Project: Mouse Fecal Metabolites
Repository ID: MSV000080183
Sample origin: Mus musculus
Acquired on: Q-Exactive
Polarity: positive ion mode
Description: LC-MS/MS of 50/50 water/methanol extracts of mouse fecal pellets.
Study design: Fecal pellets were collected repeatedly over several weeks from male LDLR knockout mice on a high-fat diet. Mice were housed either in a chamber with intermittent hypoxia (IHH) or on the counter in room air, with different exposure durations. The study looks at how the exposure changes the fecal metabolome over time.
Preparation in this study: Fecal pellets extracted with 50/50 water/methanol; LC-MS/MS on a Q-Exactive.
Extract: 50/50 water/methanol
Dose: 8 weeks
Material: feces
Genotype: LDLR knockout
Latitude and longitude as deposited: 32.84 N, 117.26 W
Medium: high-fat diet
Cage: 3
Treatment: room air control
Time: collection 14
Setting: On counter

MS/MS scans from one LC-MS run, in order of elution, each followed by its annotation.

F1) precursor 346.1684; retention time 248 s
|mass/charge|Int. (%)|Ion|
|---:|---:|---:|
|95.085|2||
|123.080|2||
|126.022|4|C2H8NO3S+|
|135.117|2||
|161.132|2||
|179.143|100|C12H19O+|
|180.146|14||
|193.159|3||
|221.153|2||
|346.168|10|C16H28NO5S+ (precursor)|
Call: Composition C16H28NO5S+; not identified further. Estimated probability 0.92.

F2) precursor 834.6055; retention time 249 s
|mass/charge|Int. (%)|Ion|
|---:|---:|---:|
|159.117|11|C12H15+|
|337.252|11|C24H33O+|
|353.247|7|C24H33O2+|
|355.263|100|C24H35O2+|
|356.266|28||
|373.274|70|C24H37O3+|
|374.277|21||
|391.284|19|C24H39O4+|
|426.322|12|C24H44NO5+|
|632.412|7|C36H58NO8+|
Call: Composition C48H84NO10+; not identified further. Estimated probability 0.95.

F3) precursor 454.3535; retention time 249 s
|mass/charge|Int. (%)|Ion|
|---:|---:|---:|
|81.070|76|C6H9+|
|93.070|60|C7H9+|
|95.086|100|C7H11+|
|107.086|84|C8H11+|
|109.101|88|C8H13+|
|121.101|62|C9H13+|
|133.101|56|C10H13+|
|149.096|60|C10H13O+|
|159.117|61|C12H15+|
|182.118|93|C10H16NO2+|
Call: Composition C26H48NO5+; not identified further. Estimated probability 0.95.

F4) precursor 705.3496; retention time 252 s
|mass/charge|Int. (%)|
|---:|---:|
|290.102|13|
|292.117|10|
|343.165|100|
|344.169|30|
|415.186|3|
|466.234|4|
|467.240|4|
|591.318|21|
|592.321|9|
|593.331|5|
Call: No annotation.

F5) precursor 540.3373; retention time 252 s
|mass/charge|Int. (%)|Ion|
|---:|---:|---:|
|81.070|38|C6H9+|
|95.085|36|C7H11+|
|109.101|39|C8H13+|
|126.022|85|C2H8NO3S+|
|145.101|48|C11H13+|
|159.117|44|C12H15+|
|166.053|100|C5H12NO3S+|
|379.300|37|C27H39O+|
|504.314|76|C29H46NO4S+|
|505.318|35||
Call: Best ion formula, uncertain: C29H50NO6S+. Estimated probability 0.54.

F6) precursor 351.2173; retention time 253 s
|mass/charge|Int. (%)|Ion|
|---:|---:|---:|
|81.070|68|C6H9+|
|95.086|45|C7H11+|
|121.101|41|C9H13+|
|133.101|46|C10H13+|
|157.101|51|C12H13+|
|159.117|47|C12H15+|
|175.148|50|C13H19+|
|221.153|72|C14H21O2+|
|287.200|100|C19H27O2+|
|305.210|66|C19H29O3+|
Call: Composition C20H31O5+; not identified further. Estimated probability 0.99.

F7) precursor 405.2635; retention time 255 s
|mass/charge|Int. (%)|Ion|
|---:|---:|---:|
|95.085|48|C7H11+|
|105.070|100|C8H9+|
|145.101|46|C11H13+|
|147.117|44|C11H15+|
|159.117|44|C12H15+|
|341.247|66|C23H33O2+|
|353.247|86||
|369.242|53|C24H33O3+|
|371.257|44||
|387.253|63|C24H35O4+|
Call: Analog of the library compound (COC(=O)CCC(C)C1CCC2C3C(=O)C(O)C4CC(O)CCC4(C)C3CCC12C); mass difference -16.0313, -CH4. So [M+H]+ of C24H36O5. The scaffold is a hypothesis.

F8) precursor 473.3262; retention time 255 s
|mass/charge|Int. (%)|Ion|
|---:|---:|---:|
|95.085|27|C7H11+|
|97.065|100|C6H9O+|
|119.086|33|C9H11+|
|133.101|32|C10H13+|
|159.117|66|C12H15+|
|161.132|54|C12H17+|
|173.133|45|C13H17+|
|199.148|36|C15H19+|
|397.274|49|C26H37O3+|
|455.316|51|C29H43O4+|
Call: Composition C29H45O5+; not identified further. Estimated probability 1.00.

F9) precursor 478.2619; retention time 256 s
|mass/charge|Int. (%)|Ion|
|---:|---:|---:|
|75.026|48|C3H7S+|
|81.070|19|C6H9+|
|126.022|100|C2H8NO3S+|
|145.101|18|C11H13+|
|149.096|100|C10H13O+|
|159.117|25|C12H15+|
|199.148|21|C15H19+|
|217.159|20|C15H21O+|
|335.236|49|C24H31O+|
|353.247|59|C24H33O2+|
Call: Best ion formula, uncertain: C26H40NO5S+. Estimated probability 0.76.

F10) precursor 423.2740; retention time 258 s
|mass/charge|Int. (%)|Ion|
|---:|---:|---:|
|93.070|23|C7H9+|
|95.085|24|C7H11+|
|135.117|12|C10H15+|
|145.101|16|C11H13+|
|147.117|12|C11H15+|
|323.236|13|C23H31O+|
|341.247|27|C23H33O2+|
|351.232|16|C24H31O2+|
|405.264|100|C24H37O5+|
|406.267|31||
Call: Ion C24H39O6+, likely [M+H]+ of C24H38O6; structure open. Estimated probability 0.95.

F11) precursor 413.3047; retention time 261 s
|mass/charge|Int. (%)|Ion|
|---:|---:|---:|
|95.085|44|C7H11+|
|97.101|45||
|109.101|38|C8H13+|
|133.101|45|C10H13+|
|159.117|53|C12H15+|
|161.132|38|C12H17+|
|229.159|41|C16H21O+|
|303.231|36||
|395.295|87|C27H39O2+|
|413.305|100|C27H41O3+ (precursor)|
Call: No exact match. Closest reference: Elemonic acid, CC(C)=CCCC(C(=O)O)C1CCC2(C)C3=C(CCC12C)C1(C)CCC(=O)C(C)(C)C1CC3 ([M+H]+ 455.3520), shifted by -42.0470 (-C3H6). Likely C27H40O3, observed as [M+H]+. The formula is firmer than the structure.

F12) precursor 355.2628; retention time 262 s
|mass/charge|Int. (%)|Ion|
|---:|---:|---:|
|81.070|14|C6H9+|
|95.085|15|C7H11+|
|105.070|15|C8H9+|
|107.085|18|C8H11+|
|133.101|15|C10H13+|
|145.101|20|C11H13+|
|147.117|18|C11H15+|
|159.117|23|C12H15+|
|213.164|20|C16H21+|
|355.263|100|C24H35O2+ (precursor)|
Call: Composition C24H35O2+; not identified further. Likely class: Steroids and steroid derivatives. Possibly formed in the source. Estimated probability 1.00.

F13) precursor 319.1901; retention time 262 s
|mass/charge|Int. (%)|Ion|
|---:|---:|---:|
|149.096|13|C10H13O+|
|165.091|100|C10H13O2+|
|166.095|13||
|177.091|10|C11H13O2+|
|187.148|7|C14H19+|
|189.091|9|C12H13O2+|
|203.107|23|C13H15O2+|
|283.169|19|C19H23O2+|
|301.179|22|C19H25O3+|
|319.195|7||
Call: Composition C19H27O4+; not identified further. Estimated probability 1.00.

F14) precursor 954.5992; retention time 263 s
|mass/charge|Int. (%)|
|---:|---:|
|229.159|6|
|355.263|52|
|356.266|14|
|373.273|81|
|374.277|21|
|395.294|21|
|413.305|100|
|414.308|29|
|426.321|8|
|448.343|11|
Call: No confident match or formula.

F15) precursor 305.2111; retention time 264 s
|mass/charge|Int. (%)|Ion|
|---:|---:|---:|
|107.086|24|C8H11+|
|125.096|55|C8H13O+|
|135.117|41|C10H15+|
|147.117|55|C11H15+|
|149.133|34|C11H17+|
|159.117|42|C12H15+|
|223.133|100|C13H19O3+|
|229.195|24|C17H25+|
|235.133|52|C14H19O3+|
|305.210|51|C19H29O3+ (precursor)|
Call: Composition C19H29O3+; not identified further. Estimated probability 1.00.

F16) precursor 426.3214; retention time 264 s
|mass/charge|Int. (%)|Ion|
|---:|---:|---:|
|147.117|9|C11H15+|
|159.117|9|C12H15+|
|161.132|8|C12H17+|
|213.164|9|C16H21+|
|247.169|7||
|337.252|8|C24H33O+|
|355.263|100|C24H35O2+|
|356.266|31||
|373.274|74|C24H37O3+|
|374.277|24||
Call: [M+NH4]+ of cholic acid (C24H40O5); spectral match. CC(CCC(=O)O)C1CCC2C3C(O)CC4CC(O)CCC4(C)C3CC(O)C12C A positional isomer or stereoisomer could give the same spectrum. Belongs to Steroids and steroid derivatives.

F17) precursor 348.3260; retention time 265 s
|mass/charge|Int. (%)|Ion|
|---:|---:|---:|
|58.066|16|C3H8N+|
|91.054|46|C7H7+|
|92.057|4||
|95.085|1||
|240.268|1||
|256.263|24|C16H34NO+|
|257.266|5||
|285.185|1||
|303.194|1||
|348.326|100|C23H42NO+ (precursor)|
Call: Ion C23H42NO+, likely [M]+ of C23H42NO; structure open. Likely class: Benzene and substituted derivatives. Estimated probability 0.94.
Ranked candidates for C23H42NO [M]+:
C[N+](C)(CCCCCCCCCCCCCCO)Cc1ccccc1 (in silico): 0.18
none of these: 0.82

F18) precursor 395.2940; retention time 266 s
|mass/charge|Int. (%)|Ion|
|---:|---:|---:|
|81.070|66|C6H9+|
|95.085|19|C7H11+|
|107.086|15|C8H11+|
|109.101|14|C8H13+|
|145.101|23|C11H13+|
|157.101|52|C12H13+|
|159.117|18|C12H15+|
|197.133|16|C15H17+|
|211.148|15|C16H19+|
|395.294|100|C27H39O2+ (precursor)|
Call: Composition C27H39O2+; not identified further. Likely class: Steroids and steroid derivatives. Estimated probability 1.00.

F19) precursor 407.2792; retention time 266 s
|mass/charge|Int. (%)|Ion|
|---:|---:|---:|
|81.070|36|C6H9+|
|93.070|43|C7H9+|
|95.085|70|C7H11+|
|107.085|37|C8H11+|
|335.236|51|C24H31O+|
|343.263|32|C23H35O2+|
|353.247|100|C24H33O2+|
|354.250|32||
|371.258|29|C24H35O3+|
|407.279|47|C24H39O5+ (precursor)|
Call: Ion C24H39O5+, likely [M+H]+ of C24H38O5; structure open. Estimated probability 0.95.
Ranked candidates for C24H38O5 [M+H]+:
CC(CCC(=O)O)C1CCC2C3C(=O)C(O)C4CC(O)CCC4(C)C3CCC12C: 0.14
3alpha,12beta-Dihydroxy-11-oxo-5beta-cholan-24-oic Acid, CC(CCC(=O)O)C1CCC2C3CCC4CC(O)CCC4(C)C3C(=O)C(O)C12C: 0.06
7-Ketodeoxycholic acid, CC(CCC(=O)O)C1CCC2C3C(=O)CC4CC(O)CCC4(C)C3CC(O)C12C: 0.04
CC(CCC(=O)O)C1CCC2C3CCC4CC(O)CCC4(C)C3CC(=O)OC12C: 0.04
none of these: 0.72

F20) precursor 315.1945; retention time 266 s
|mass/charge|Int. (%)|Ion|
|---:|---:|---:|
|107.085|7|C8H11+|
|145.101|10|C11H13+|
|147.081|8|C10H11O+|
|161.096|12|C11H13O+|
|213.127|19|C15H17O+|
|251.179|15|C19H23+|
|269.189|34|C19H25O+|
|270.193|9||
|297.185|9|C20H25O2+|
|315.195|100|C20H27O3+ (precursor)|
Call: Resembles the [M+H-H2O]+ spectrum of 7-hydroxy-1,4a-dimethyl-9-oxo-7-propan-2-yl-2,3,4,4b,5,6,10,10a-octahydrophenanthrene-1-carboxylic acid (CC(C)C1(O)C=C2C(=O)CC3C(C)(C(=O)O)CCCC3(C)C2CC1, m/z 317.2111); the precursor differs by -H2. Ion formula C20H27O3+. The link is tentative.

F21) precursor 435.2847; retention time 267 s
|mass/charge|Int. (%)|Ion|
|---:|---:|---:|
|81.070|9|C6H9+|
|97.101|14|C7H13+|
|107.086|8|C8H11+|
|109.101|8|C8H13+|
|121.040|23|C6H5N2O+|
|125.096|12|C8H13O+|
|139.050|100|C6H7N2O2+|
|140.054|8||
|417.275|13|C24H37N2O4+|
|435.286|74|C24H39N2O5+ (precursor)|
Call: Ion C24H39N2O5+, likely [M+H]+ of C24H38N2O5; structure open. Estimated probability 0.91.

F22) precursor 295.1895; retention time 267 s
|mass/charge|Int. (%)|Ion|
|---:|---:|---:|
|81.070|23|C6H9+|
|95.086|17|C7H11+|
|121.101|22|C9H13+|
|135.117|17|C10H15+|
|137.060|100|C8H9O2+|
|154.076|19||
|166.086|34||
|180.102|26||
|277.184|35||
|277.220|21||
Call: Composition C17H27O4+; not identified further. Estimated probability 0.98.
Ranked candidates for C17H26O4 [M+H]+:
6-Gingerol, CCCCCC(O)CC(=O)CCc1ccc(O)c(OC)c1: 0.11
none of these: 0.89

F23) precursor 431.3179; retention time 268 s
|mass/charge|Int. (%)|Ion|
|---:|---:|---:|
|95.086|19|C7H11+|
|97.101|18|C7H13+|
|107.086|16|C8H11+|
|137.046|18||
|145.101|17|C11H13+|
|159.117|20|C12H15+|
|395.295|49|C27H39O2+|
|396.298|20||
|413.305|100|C27H41O3+|
|414.308|36||
Call: Composition C27H43O4+; not identified further. Likely class: Steroids and steroid derivatives. Estimated probability 1.00.

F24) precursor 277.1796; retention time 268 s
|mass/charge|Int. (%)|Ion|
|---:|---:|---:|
|67.055|16|C5H7+|
|81.070|32|C6H9+|
|93.070|16|C7H9+|
|95.085|23|C7H11+|
|107.085|15|C8H11+|
|111.044|15|C6H7O2+|
|121.101|26|C9H13+|
|135.117|19|C10H15+|
|137.060|100|C8H9O2+|
|231.138|22|C15H19O2+|
Call: Composition C17H25O3+; not identified further. Possibly formed in the source. Estimated probability 1.00.

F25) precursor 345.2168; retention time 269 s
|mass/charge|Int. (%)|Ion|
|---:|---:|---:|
|146.060|21|C9H8NO+|
|147.055|27|C8H7N2O+|
|205.061|8|C10H9N2O3+|
|206.069|14|C10H10N2O3+•|
|207.076|8|C10H11N2O3+|
|219.076|19|C11H11N2O3+|
|284.200|33|C19H26NO+|
|285.195|100|C18H25N2O+|
|286.199|23||
|345.217|94|C20H29N2O3+ (precursor)|
Call: Ion C20H29N2O3+, likely [M+H]+ of C20H28N2O3; structure open. Estimated probability 0.86.

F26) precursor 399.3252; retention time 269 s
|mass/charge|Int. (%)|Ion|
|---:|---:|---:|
|81.070|100|C6H9+|
|95.085|70|C7H11+|
|107.086|63|C8H11+|
|109.101|63|C8H13+|
|121.101|52|C9H13+|
|147.117|55|C11H15+|
|159.117|53|C12H15+|
|161.133|60|C12H17+|
|381.316|62|C27H41O+|
|399.326|81|C27H43O2+ (precursor)|
Call: Composition C27H43O2+; not identified further. Estimated probability 0.98.

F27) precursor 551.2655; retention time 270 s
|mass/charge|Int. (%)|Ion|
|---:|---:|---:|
|81.070|7|C6H9+|
|95.086|7|C7H11+|
|107.087|5|C8H11+|
|109.102|4|C8H13+|
|180.104|4||
|453.298|100|C27H42NaO4+|
|454.301|32||
|455.311|6|C27H44NaO4+|
|471.308|78|C27H44NaO5+|
|472.311|28||
Call: Ion C27H44NaO8S+, likely [M+Na]+ of C27H44O8S; structure open. Likely class: Steroids and steroid derivatives. Estimated probability 0.91.

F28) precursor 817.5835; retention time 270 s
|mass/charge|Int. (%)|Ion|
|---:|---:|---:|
|131.070|12|C6H11O3+|
|159.117|15|C12H15+|
|337.253|13|C24H33O+|
|343.165|51||
|353.247|13|C24H33O2+|
|355.263|100|C24H35O2+|
|356.267|27||
|373.274|82|C24H37O3+|
|374.277|26||
|591.317|11|C32H47O10+|
Call: Composition C48H81O10+; not identified further. Likely class: Steroids and steroid derivatives. Estimated probability 1.00.
Ranked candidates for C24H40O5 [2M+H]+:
Muricholic acid, CC(CCC(=O)O)C1CCC2C3C(O)C(O)C4CC(O)CCC4(C)C3CCC12C: 0.28
1beta,3alpha,7alpha-Trihydroxy-5beta-cholan-24-oic Acid, CC(CCC(=O)O)C1CCC2C3C(O)CC4CC(O)CC(O)C4(C)C3CCC12C: 0.06
6a,12a-Dihydroxylithocholic acid, CC(CCC(=O)O)C1CCC2C3CC(O)C4CC(O)CCC4(C)C3CC(O)C12C: 0.05
avicholic acid, CC(CCC(=O)O)C1C(O)CC2C3C(O)CC4CC(O)CCC4(C)C3CCC21C: 0.04
3a,4b,7a-trihydroxy-5b-cholanoic acid, CC(CCC(=O)O)C1CCC2C3C(O)CC4C(O)C(O)CCC4(C)C3CCC12C: 0.03
none of these: 0.54

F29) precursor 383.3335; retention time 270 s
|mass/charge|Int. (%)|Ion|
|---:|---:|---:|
|81.070|81|C6H9+|
|95.086|88|C7H11+|
|107.086|75|C8H11+|
|109.101|74|C8H13+|
|121.101|56|C9H13+|
|145.101|54|C11H13+|
|167.107|69||
|365.321|100|C27H41+|
|367.298|62|C26H39O+|
|383.332|61|C27H43O+ (precursor)|
Call: Composition C27H43O+; not identified further. Estimated probability 1.00.

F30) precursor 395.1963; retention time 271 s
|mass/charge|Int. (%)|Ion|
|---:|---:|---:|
|81.070|7|C6H9+|
|107.049|28|C7H7O+|
|152.071|5|C8H10NO2+|
|229.133|29|C14H17N2O+|
|230.137|5||
|271.144|9|C16H19N2O2+|
|288.146|9||
|289.154|100|C16H21N2O3+|
|290.157|19||
|395.196|31|C23H27N2O4+ (precursor)|
Call: Ion C23H27N2O4+, likely [M+H]+ of C23H26N2O4; structure open. Estimated probability 0.96.
